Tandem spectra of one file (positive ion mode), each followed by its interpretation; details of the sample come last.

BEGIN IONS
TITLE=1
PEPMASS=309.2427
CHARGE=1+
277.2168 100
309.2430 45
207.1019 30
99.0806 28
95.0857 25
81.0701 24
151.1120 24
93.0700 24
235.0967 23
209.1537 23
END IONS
Composition C19H33O3+; not identified further. (p = 1.00). Retention time: 9.9 min.
Peak assignments: 81.0701 C6H9+; 93.0700 C7H9+; 95.0857 C7H11+; 99.0806 C6H11O+; 151.1120 C10H15O+ (C9H18O2 lost); 209.1537 C13H21O2+ (C6H12O lost); 277.2168 C18H29O2+ (CH4O lost); 309.2430 C19H33O3+ precursor

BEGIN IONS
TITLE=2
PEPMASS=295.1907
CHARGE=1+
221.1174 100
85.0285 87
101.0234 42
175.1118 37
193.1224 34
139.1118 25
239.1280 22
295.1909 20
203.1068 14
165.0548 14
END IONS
Ion C17H27O4+, likely [M+H]+ of C17H26O4; structure open. (p = 0.87). Retention time: 9.9 min.
Peak assignments: 85.0285 C4H5O2+; 101.0234 C4H5O3+ (C13H22O lost); 139.1118 C9H15O+ (C8H12O3 lost); 165.0548 C9H9O3+ (C8H18O lost); 175.1118 C12H15O+ (C5H12O3 lost); 193.1224 C12H17O2+ (C5H10O2 lost); 221.1174 C13H17O3+ (C4H10O lost); 239.1280 C13H19O4+ (C4H8 lost); 295.1909 C17H27O4+ precursor

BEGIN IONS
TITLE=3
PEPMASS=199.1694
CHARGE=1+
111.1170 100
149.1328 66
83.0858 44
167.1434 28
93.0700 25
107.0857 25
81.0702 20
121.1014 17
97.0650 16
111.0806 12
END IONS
Ion C12H23O2+, likely [M+H]+ of C12H22O2; structure open. (p = 0.74). Retention time: 9.9 min.
Peak assignments: 81.0702 C6H9+ (C6H14O2 lost); 83.0858 C6H11+ (C6H12O2 lost); 93.0700 C7H9+ (C5H14O2 lost); 97.0650 C6H9O+ (C6H14O lost); 107.0857 C8H11+ (C4H12O2 lost); 111.0806 C7H11O+ (C5H12O lost); 111.1170 C8H15+ (C4H8O2 lost); 121.1014 C9H13+ (C3H10O2 lost); 149.1328 C11H17+ (CH6O2 lost); 167.1434 C11H19O+ (CH4O lost)

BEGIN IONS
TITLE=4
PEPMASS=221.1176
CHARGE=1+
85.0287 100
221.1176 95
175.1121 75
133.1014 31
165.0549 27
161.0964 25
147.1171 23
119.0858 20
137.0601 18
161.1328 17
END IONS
Composition C13H17O3+; not identified further. (p = 1.00). Retention time: 9.9 min.
Peak assignments: 85.0287 C4H5O2+ (C9H12O lost); 119.0858 C9H11+ (C4H6O3 lost); 133.1014 C10H13+ (C3H4O3 lost); 137.0601 C8H9O2+ (C5H8O lost); 147.1171 C11H15+ (C2H2O3 lost); 161.0964 C11H13O+ (C2H4O2 lost); 165.0549 C9H9O3+ (C4H8 lost); 175.1121 C12H15O+ (CH2O2 lost); 221.1176 C13H17O3+ precursor

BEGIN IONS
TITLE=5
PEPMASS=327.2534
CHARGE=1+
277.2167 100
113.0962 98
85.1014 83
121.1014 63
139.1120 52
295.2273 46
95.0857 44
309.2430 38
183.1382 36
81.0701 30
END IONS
Ion C19H35O4+, likely [M+H]+ of C19H34O4; structure open. Class: Fatty Acyls. (p = 0.95). Retention time: 9.9 min.
Peak assignments: 81.0701 C6H9+; 85.1014 C6H13+; 95.0857 C7H11+; 113.0962 C7H13O+; 121.1014 C9H13+; 139.1120 C9H15O+ (C10H20O3 lost); 183.1382 C11H19O2+ (C8H16O2 lost); 277.2167 C18H29O2+ (CH6O2 lost); 295.2273 C18H31O3+ (CH4O lost); 309.2430 C19H33O3+ (H2O lost)

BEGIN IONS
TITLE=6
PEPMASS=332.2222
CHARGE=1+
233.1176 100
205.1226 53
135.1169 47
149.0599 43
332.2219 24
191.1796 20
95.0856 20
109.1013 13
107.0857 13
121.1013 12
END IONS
Composition C20H30NO3+; not identified further. Class: Organooxygen compounds. (p = 0.99). Retention time: 10.0 min.
Peak assignments: 95.0856 C7H11+; 107.0857 C8H11+; 109.1013 C8H13+; 121.1013 C9H13+; 135.1169 C10H15+ (C10H15NO3 lost); 149.0599 C9H9O2+ (C11H21NO lost); 191.1796 C14H23+ (C6H7NO3 lost); 205.1226 C13H17O2+ (C7H13NO lost); 233.1176 C14H17O3+ (C6H13N lost); 332.2219 C20H30NO3+ precursor

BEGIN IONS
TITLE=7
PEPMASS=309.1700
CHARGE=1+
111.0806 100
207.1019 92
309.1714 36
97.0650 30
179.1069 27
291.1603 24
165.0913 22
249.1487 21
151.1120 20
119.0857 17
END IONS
Composition C17H25O5+; not identified further. (p = 0.97). Retention time: 10.1 min.
Peak assignments: 97.0650 C6H9O+; 111.0806 C7H11O+ (C10H14O4 lost); 119.0857 C9H11+ (C8H14O5 lost); 151.1120 C10H15O+ (C7H10O4 lost); 165.0913 C10H13O2+ (C7H12O3 lost); 179.1069 C11H15O2+ (C6H10O3 lost); 207.1019 C12H15O3+ (C5H10O2 lost); 249.1487 C15H21O3+ (C2H4O2 lost); 291.1603 C17H23O4+ (H2O lost); 309.1714 C17H25O5+ precursor

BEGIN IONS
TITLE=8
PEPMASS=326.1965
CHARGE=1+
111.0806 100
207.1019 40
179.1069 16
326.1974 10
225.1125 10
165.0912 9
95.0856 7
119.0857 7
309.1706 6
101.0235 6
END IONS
Ion C17H28NO5+, likely [M+NH4]+ of C17H24O5; structure open. (p = 0.80). Retention time: 10.1 min.
Peak assignments: 95.0856 C7H11+; 101.0235 C4H5O3+; 111.0806 C7H11O+; 119.0857 C9H11+; 165.0912 C10H13O2+ (C7H15NO3 lost); 179.1069 C11H15O2+ (C6H13NO3 lost); 207.1019 C12H15O3+ (C5H13NO2 lost); 225.1125 C12H17O4+ (C5H11NO lost); 309.1706 C17H25O5+ (NH3 lost); 326.1974 C17H28NO5+ precursor

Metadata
Source given for the study: environmental samples
Instrument: Q Exactive
Run details: method: C18 reverse phase, Q Exactive, positive ESI; extract: solid phase extraction (PPL), methanol; material: dissolved organic matter from seawater (PPL extract)
Data set: Lab ETNP 2017 and 2018
